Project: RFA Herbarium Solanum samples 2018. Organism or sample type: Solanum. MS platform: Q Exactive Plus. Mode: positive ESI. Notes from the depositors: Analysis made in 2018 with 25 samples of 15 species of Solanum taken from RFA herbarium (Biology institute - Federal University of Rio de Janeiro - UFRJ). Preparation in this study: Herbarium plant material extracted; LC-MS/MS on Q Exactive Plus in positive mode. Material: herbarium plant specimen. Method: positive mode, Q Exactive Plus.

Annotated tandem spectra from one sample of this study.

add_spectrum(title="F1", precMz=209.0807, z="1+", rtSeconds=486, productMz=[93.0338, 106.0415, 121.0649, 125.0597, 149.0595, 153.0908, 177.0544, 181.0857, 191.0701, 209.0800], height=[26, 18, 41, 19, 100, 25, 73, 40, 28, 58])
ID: Composition C11H13O4+; not identified further.
Assigned peaks: m/z 93.0338 C6H5O+ | m/z 106.0415 C7H6O+• | m/z 121.0649 C8H9O+ | m/z 125.0597 C7H9O2+ | m/z 149.0595 C9H9O2+ | m/z 153.0908 C9H13O2+ | m/z 177.0544 C10H9O3+ | m/z 181.0857 C10H13O3+ | m/z 191.0701 C11H11O3+ | m/z 209.0800 C11H13O4+ precursor

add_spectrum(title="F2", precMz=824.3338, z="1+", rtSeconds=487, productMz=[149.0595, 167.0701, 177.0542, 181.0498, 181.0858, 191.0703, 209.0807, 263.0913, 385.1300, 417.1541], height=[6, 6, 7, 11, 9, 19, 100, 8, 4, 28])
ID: C39H54NO18+; most likely C39H50O18 as [M+NH4]+. No structure assigned. Class: Lignan glycosides.
Chance of each structure for C39H50O18 [M+NH4]+: COc1cc(C2OCC3C(c4cc(OC)c(OC(CO)C(O)c5cc(OC)c(OC6OC(CO)C(O)C(O)C6O)c(OC)c5)c(OC)c4)OCC23)cc(OC)c1O (0.09) | COc1cc(C(O)C(CO)Oc2c(OC)cc(C3OCC4C(c5cc(OC)c(OC6OC(CO)C(O)C(O)C6O)c(OC)c5)OCC34)cc2OC)cc(OC)c1O (0.07) | not listed (0.84)
Assigned peaks: m/z 149.0595 C9H9O2+ | m/z 167.0701 C9H11O3+ | m/z 177.0542 C10H9O3+ | m/z 181.0498 C9H9O4+ | m/z 181.0858 C10H13O3+ | m/z 191.0703 C11H11O3+ | m/z 209.0807 C11H13O4+ | m/z 263.0913 C14H15O5+ | m/z 417.1541 C22H25O8+

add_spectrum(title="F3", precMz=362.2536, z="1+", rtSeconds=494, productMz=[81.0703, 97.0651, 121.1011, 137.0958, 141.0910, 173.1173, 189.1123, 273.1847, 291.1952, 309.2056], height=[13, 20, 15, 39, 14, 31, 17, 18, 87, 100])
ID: C18H36NO6+; most likely C18H32O6 as [M+NH4]+. No structure assigned.
Assigned peaks: m/z 81.0703 C6H9+ | m/z 97.0651 C6H9O+ | m/z 121.1011 C9H13+ | m/z 137.0958 C9H13O+ | m/z 141.0910 C8H13O2+ | m/z 173.1173 C9H17O3+ | m/z 189.1123 C9H17O4+ | m/z 273.1847 C18H25O2+ | m/z 291.1952 C18H27O3+ | m/z 309.2056 C18H29O4+

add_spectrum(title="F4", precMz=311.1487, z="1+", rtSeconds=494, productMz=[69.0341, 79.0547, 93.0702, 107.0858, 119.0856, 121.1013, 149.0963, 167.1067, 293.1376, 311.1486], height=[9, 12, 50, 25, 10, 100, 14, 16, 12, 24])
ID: Composition C16H23O6+; not identified further.
Assigned peaks: m/z 69.0341 C4H5O+ | m/z 79.0547 C6H7+ | m/z 93.0702 C7H9+ | m/z 107.0858 C8H11+ | m/z 119.0856 C9H11+ | m/z 121.1013 C9H13+ | m/z 149.0963 C10H13O+ | m/z 167.1067 C10H15O2+ | m/z 293.1376 C16H21O5+ | m/z 311.1486 C16H23O6+ precursor

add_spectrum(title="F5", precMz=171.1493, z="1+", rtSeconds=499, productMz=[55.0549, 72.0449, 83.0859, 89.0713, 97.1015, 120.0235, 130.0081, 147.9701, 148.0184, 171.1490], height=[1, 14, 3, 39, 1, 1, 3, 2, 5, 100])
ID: C9H19N2O+; most likely C9H18N2O as [M+H]+. No structure assigned.
Chance of each structure for C9H18N2O [M+H]+: 3-Cyclohexyl-1,1-dimethylurea, CN(C)C(=O)NC1CCCCC1 (0.49) | not listed (0.51)
Assigned peaks: m/z 72.0449 C3H6NO+ | m/z 83.0859 C6H11+ | m/z 89.0713 C3H9N2O+ | m/z 171.1490 C9H19N2O+ precursor

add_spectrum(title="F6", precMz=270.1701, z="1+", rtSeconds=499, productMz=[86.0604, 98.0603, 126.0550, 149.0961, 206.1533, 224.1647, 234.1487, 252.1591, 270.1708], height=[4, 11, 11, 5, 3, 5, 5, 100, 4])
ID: C14H24NO4+; most likely C14H23NO4 as [M+H]+. No structure assigned.
Chance of each structure for C14H23NO4 [M+H]+: O=C(O)CCCCCCCC(=O)CN1CCCC1=O (in silico) (0.14) | not listed (0.86)
Assigned peaks: m/z 98.0603 C5H8NO+ | m/z 126.0550 C6H8NO2+ | m/z 149.0961 C10H13O+ | m/z 224.1647 C13H22NO2+ | m/z 234.1487 C14H20NO2+ | m/z 252.1591 C14H22NO3+ | m/z 270.1708 C14H24NO4+ precursor

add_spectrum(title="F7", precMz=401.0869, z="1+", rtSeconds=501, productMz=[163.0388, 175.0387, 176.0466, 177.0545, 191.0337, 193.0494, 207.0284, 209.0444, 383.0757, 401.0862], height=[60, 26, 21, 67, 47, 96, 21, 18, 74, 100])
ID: Composition C20H17O9+; not identified further.
Assigned peaks: m/z 163.0388 C9H7O3+ | m/z 175.0387 C10H7O3+ | m/z 176.0466 C10H8O3+• | m/z 177.0545 C10H9O3+ | m/z 191.0337 C10H7O4+ | m/z 193.0494 C10H9O4+ | m/z 207.0284 C10H7O5+ | m/z 209.0444 C10H9O5+ | m/z 383.0757 C20H15O8+ | m/z 401.0862 C20H17O9+ precursor

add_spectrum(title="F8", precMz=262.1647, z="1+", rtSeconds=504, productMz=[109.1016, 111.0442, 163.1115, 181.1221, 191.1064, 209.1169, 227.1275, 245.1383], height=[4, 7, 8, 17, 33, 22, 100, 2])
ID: Composition C12H24NO5+; not identified further.
Assigned peaks: m/z 109.1016 C8H13+ | m/z 111.0442 C6H7O2+ | m/z 163.1115 C11H15O+ | m/z 181.1221 C11H17O2+ | m/z 191.1064 C12H15O2+ | m/z 209.1169 C12H17O3+ | m/z 227.1275 C12H19O4+

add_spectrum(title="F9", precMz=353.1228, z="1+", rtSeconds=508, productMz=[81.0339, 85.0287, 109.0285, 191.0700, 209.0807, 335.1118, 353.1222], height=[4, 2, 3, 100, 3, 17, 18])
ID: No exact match. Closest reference: Glucopyranose, 1-O-[(2E)-3-(2-hydroxyphenyl)-1-oxo-2-propen-1-yl]-, O=C(C=Cc1ccccc1O)OC1OC(CO)C(O)C(O)C1O ([M+H-H2O]+ 309.0969), shifted by +44.0262 (+C2H4O). (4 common, 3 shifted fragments) Ion formula C17H21O8+. Treat the relationship as a lead only.
Assigned peaks: m/z 81.0339 C5H5O+ | m/z 85.0287 C4H5O2+ | m/z 109.0285 C6H5O2+ | m/z 191.0700 C11H11O3+ | m/z 209.0807 C11H13O4+ | m/z 335.1118 C17H19O7+ | m/z 353.1222 C17H21O8+ precursor

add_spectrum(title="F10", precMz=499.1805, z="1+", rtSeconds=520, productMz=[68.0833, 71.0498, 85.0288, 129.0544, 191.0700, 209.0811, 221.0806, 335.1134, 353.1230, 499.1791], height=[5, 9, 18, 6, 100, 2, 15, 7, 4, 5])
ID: Composition C23H31O12+; not identified further.
Assigned peaks: m/z 71.0498 C4H7O+ | m/z 85.0288 C4H5O2+ | m/z 129.0544 C6H9O3+ | m/z 191.0700 C11H11O3+ | m/z 221.0806 C12H13O4+ | m/z 335.1134 C17H19O7+ | m/z 353.1230 C17H21O8+ | m/z 499.1791 C23H31O12+ precursor

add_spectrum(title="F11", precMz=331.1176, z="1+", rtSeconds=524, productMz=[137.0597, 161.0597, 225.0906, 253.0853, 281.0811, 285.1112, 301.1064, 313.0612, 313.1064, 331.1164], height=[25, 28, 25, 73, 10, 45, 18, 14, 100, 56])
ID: C18H19O6+; most likely C18H18O6 as [M+H]+. No structure assigned.
Chance of each structure for C18H18O6 [M+H]+: Ficusal, COc1cc(C2Oc3c(OC)cc(C=O)cc3C2CO)ccc1O (0.34) | COc1cc(O)cc(C2Oc3c(OC)cc(C=O)cc3C2CO)c1 (0.05) | 3,4-bis(4-hydroxy-3-methoxyphenyl)oxolan-2-one, COc1cc(C2COC(=O)C2c2ccc(O)c(OC)c2)ccc1O (0.05) | not listed (0.56)
Assigned peaks: m/z 137.0597 C8H9O2+ | m/z 161.0597 C10H9O2+ | m/z 225.0906 C15H13O2+ | m/z 253.0853 C16H13O3+ | m/z 281.0811 C17H13O4+ | m/z 285.1112 C17H17O4+ | m/z 301.1064 C17H17O5+ | m/z 313.1064 C18H17O5+ | m/z 331.1164 C18H19O6+ precursor

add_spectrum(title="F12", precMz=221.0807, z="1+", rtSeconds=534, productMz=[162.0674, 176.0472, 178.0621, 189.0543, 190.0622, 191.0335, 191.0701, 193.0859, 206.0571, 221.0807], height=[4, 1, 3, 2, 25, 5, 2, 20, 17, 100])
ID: Composition C12H13O4+; not identified further.
Assigned peaks: m/z 162.0674 C10H10O2+• | m/z 178.0621 C10H10O3+• | m/z 189.0543 C11H9O3+ | m/z 190.0622 C11H10O3+• | m/z 191.0335 C10H7O4+ | m/z 191.0701 C11H11O3+ | m/z 193.0859 C11H13O3+ | m/z 206.0571 C11H10O4+• | m/z 221.0807 C12H13O4+ precursor

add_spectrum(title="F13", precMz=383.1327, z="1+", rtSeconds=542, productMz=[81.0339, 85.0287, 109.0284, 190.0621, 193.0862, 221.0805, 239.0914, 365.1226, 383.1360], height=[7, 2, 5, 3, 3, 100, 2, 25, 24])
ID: Composition C18H23O9+; not identified further.
Assigned peaks: m/z 81.0339 C5H5O+ | m/z 109.0284 C6H5O2+ | m/z 221.0805 C12H13O4+ | m/z 365.1226 C18H21O8+ | m/z 383.1360 C18H23O9+ precursor

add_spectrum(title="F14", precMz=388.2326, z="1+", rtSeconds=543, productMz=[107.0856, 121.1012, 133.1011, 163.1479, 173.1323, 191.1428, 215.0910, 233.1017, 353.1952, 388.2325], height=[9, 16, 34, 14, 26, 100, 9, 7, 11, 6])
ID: C19H34NO7+; most likely C19H30O7 as [M+NH4]+. No structure assigned.
Chance of each structure for C19H30O7 [M+NH4]+: CC(=O)C=CC1C(C)=CC(OC2OC(CO)C(O)C(O)C2O)CC1(C)C (0.16) | not listed (0.84)
Assigned peaks: m/z 107.0856 C8H11+ | m/z 121.1012 C9H13+ | m/z 133.1011 C10H13+ | m/z 163.1479 C12H19+ | m/z 173.1323 C13H17+ | m/z 191.1428 C13H19O+ | m/z 215.0910 C10H15O5+ | m/z 233.1017 C10H17O6+ | m/z 353.1952 C19H29O6+ | m/z 388.2325 C19H34NO7+ precursor

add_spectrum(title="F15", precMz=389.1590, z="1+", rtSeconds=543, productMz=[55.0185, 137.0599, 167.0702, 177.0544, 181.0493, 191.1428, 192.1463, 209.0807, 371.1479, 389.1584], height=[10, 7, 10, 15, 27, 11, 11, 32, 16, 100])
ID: Composition C21H25O7+; not identified further.
Assigned peaks: m/z 55.0185 C3H3O+ | m/z 137.0599 C8H9O2+ | m/z 167.0702 C9H11O3+ | m/z 177.0544 C10H9O3+ | m/z 181.0493 C9H9O4+ | m/z 191.1428 C13H19O+ | m/z 209.0807 C11H13O4+ | m/z 371.1479 C21H23O6+ | m/z 389.1584 C21H25O7+ precursor

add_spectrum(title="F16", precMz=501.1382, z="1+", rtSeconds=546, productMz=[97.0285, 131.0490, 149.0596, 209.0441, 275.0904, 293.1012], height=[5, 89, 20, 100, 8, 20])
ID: C25H25O11+; most likely C25H24O11 as [M+H]+. No structure assigned.
Assigned peaks: m/z 97.0285 C5H5O2+ | m/z 131.0490 C9H7O+ | m/z 149.0596 C9H9O2+ | m/z 209.0441 C10H9O5+ | m/z 293.1012 C15H17O6+

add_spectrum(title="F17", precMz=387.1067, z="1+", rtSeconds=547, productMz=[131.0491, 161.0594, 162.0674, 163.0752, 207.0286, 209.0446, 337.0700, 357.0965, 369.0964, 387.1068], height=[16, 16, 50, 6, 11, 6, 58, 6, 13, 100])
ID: Cleomiscosin A, C20H18O8, [M+H]+, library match (level 2). SMILES C1(c2ccc(O)c(OC)c2)Oc2c(OC)cc3ccc(=O)oc3c2OC1CO.
Assigned peaks: m/z 131.0491 C9H7O+ | m/z 161.0594 C10H9O2+ | m/z 162.0674 C10H10O2+• | m/z 163.0752 C10H11O2+ | m/z 207.0286 C10H7O5+ | m/z 209.0446 C10H9O5+ | m/z 337.0700 C19H13O6+ | m/z 357.0965 C19H17O7+ | m/z 369.0964 C20H17O7+ | m/z 387.1068 C20H19O8+ precursor

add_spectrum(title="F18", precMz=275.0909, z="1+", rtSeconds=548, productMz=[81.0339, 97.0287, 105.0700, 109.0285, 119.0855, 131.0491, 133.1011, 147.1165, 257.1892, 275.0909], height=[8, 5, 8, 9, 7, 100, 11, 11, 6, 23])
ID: Composition C15H15O5+; not identified further. Class: Cinnamic acids and derivatives.
Assigned peaks: m/z 81.0339 C5H5O+ | m/z 97.0287 C5H5O2+ | m/z 105.0700 C8H9+ | m/z 109.0285 C6H5O2+ | m/z 119.0855 C9H11+ | m/z 131.0491 C9H7O+ | m/z 275.0909 C15H15O5+ precursor

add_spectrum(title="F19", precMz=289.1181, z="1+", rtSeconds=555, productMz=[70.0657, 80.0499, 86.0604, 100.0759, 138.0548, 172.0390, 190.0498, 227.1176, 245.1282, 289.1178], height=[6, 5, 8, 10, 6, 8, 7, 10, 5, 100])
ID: C15H17N2O4+; most likely C15H16N2O4 as [M+H]+. No structure assigned.
Chance of each structure for C15H16N2O4 [M+H]+: O=C(O)C1C2C(O)CCN2CC12C(=O)Nc1ccccc12 (in silico) (0.06) | O=C1Nc2ccccc2C12CN1CCCC1C2(O)C(=O)O (in silico) (0.05) | not listed (0.89)
Assigned peaks: m/z 70.0657 C4H8N+ | m/z 80.0499 C5H6N+ | m/z 86.0604 C4H8NO+ | m/z 100.0759 C5H10NO+ | m/z 138.0548 C7H8NO2+ | m/z 172.0390 C10H6NO2+ | m/z 190.0498 C10H8NO3+ | m/z 227.1176 C14H15N2O+ | m/z 245.1282 C14H17N2O2+ | m/z 289.1178 C15H17N2O4+ precursor

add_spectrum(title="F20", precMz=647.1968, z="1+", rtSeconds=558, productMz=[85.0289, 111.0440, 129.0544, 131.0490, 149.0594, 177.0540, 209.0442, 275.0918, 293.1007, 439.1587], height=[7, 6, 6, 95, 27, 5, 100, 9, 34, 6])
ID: C31H35O15+; most likely C31H34O15 as [M+H]+. No structure assigned.
Assigned peaks: m/z 85.0289 C4H5O2+ | m/z 111.0440 C6H7O2+ | m/z 129.0544 C6H9O3+ | m/z 131.0490 C9H7O+ | m/z 149.0594 C9H9O2+ | m/z 177.0540 C10H9O3+ | m/z 209.0442 C10H9O5+ | m/z 275.0918 C15H15O5+ | m/z 439.1587 C21H27O10+
